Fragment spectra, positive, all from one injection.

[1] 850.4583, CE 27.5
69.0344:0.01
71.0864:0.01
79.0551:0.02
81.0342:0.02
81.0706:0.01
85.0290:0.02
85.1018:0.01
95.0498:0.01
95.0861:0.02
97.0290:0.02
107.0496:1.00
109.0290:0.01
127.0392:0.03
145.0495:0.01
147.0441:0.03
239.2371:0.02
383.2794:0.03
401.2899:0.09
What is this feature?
Unknown.

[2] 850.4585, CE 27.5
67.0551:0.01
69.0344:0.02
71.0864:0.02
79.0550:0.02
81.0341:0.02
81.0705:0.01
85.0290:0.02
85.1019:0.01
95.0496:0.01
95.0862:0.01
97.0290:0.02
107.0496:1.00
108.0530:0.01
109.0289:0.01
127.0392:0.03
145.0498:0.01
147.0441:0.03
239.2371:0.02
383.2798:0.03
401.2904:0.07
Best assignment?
No annotation.

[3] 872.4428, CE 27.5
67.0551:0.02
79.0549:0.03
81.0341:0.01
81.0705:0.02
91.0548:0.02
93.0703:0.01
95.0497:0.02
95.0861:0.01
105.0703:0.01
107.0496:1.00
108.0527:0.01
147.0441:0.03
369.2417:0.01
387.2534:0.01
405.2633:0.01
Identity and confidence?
No confident match or formula.

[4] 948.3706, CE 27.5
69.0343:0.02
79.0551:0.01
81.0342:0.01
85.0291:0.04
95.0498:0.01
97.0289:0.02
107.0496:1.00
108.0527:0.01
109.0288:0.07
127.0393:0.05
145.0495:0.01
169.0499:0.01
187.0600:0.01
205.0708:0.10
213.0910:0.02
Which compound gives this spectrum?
Ion C42H62NO23+, likely [M+NH4]+ of C42H58O23; structure open. Class: Organooxygen compounds. Confidence 0.94.
Annotated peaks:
  85.0291 = C4H5O2+
  107.0496 = C7H7O+
  109.0288 = C6H5O2+
  127.0393 = C6H7O3+
  205.0708 = C8H13O6+
Structure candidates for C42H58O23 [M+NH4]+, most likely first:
  0.18 Gymnoside III, CC(=O)OCC1OC(OC(CC(=O)OCc2ccc(OC3OC(CO)C(O)C(O)C3O)cc2)(CC(C)C)C(=O)OCc2ccc(OC3OC(CO)C(O)C(O)C3O)cc2)C(O)C(O)C1O
  0.82 other

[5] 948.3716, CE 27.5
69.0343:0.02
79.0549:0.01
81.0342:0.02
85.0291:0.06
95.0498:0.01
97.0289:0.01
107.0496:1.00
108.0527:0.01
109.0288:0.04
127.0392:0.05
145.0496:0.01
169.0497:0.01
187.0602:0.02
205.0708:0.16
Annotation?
Ion C42H62NO23+, likely [M+NH4]+ of C42H58O23; structure open. Class: Organooxygen compounds. Confidence 0.94.
Annotated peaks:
  85.0291 = C4H5O2+
  107.0496 = C7H7O+
  127.0392 = C6H7O3+
  205.0708 = C8H13O6+
Structure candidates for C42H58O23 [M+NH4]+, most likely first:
  0.18 Gymnoside III, CC(=O)OCC1OC(OC(CC(=O)OCc2ccc(OC3OC(CO)C(O)C(O)C3O)cc2)(CC(C)C)C(=O)OCc2ccc(OC3OC(CO)C(O)C(O)C3O)cc2)C(O)C(O)C1O
  0.82 other

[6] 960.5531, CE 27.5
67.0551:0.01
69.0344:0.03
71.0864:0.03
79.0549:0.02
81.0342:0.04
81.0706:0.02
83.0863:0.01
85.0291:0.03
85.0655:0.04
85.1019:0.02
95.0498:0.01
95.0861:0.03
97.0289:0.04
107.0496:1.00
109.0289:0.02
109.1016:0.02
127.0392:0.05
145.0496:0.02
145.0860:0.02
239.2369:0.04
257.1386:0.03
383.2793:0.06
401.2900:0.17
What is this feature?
Unknown.

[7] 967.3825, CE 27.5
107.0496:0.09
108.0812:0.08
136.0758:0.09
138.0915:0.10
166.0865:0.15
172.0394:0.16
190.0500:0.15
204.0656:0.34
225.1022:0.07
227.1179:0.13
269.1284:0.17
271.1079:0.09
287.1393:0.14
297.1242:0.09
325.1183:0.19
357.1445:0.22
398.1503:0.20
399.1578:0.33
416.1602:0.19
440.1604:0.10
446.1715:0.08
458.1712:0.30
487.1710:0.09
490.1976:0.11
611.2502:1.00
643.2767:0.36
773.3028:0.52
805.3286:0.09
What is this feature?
Ion C47H59N4O18+, likely [M+H]+ of C47H58N4O18; structure open. Class: Tetrapyrroles and derivatives. Confidence 0.99.
Annotated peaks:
  107.0496 = C7H7O+
  108.0812 = C7H10N+
  136.0758 = C8H10NO+
  138.0915 = C8H12NO+
  166.0865 = C9H12NO2+
  172.0394 = C10H6NO2+
  190.0500 = C10H8NO3+
  204.0656 = C11H10NO3+
  225.1022 = C14H13N2O+
  227.1179 = C14H15N2O+
  269.1284 = C16H17N2O2+
  271.1079 = C15H15N2O3+
  287.1393 = C16H19N2O3+
  297.1242 = C17H17N2O3+
  325.1183 = C18H17N2O4+
  357.1445 = C19H21N2O5+
  398.1503 = C24H20N3O3+
  399.1578 = C24H21N3O3+•
  416.1602 = C21H24N2O7+•
  446.1715 = C25H24N3O5+
  458.1712 = C26H24N3O5+
  487.1710 = C36H23O2+
  490.1976 = C27H28N3O6+
  773.3028 = C39H49O16+

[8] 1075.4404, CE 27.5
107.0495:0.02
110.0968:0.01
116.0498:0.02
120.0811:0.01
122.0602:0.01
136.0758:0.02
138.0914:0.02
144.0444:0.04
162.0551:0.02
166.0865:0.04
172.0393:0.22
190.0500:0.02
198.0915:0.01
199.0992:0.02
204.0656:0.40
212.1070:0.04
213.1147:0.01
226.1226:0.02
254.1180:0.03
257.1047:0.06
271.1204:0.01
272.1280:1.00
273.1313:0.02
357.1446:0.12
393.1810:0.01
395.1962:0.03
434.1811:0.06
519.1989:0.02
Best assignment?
Unknown.

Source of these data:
Source given for the study: Bletilla striata
Mass spectrometer: Q Exactive
Project: Reference metabolome of Bletilla striata, several tissues, redundant spectra removed
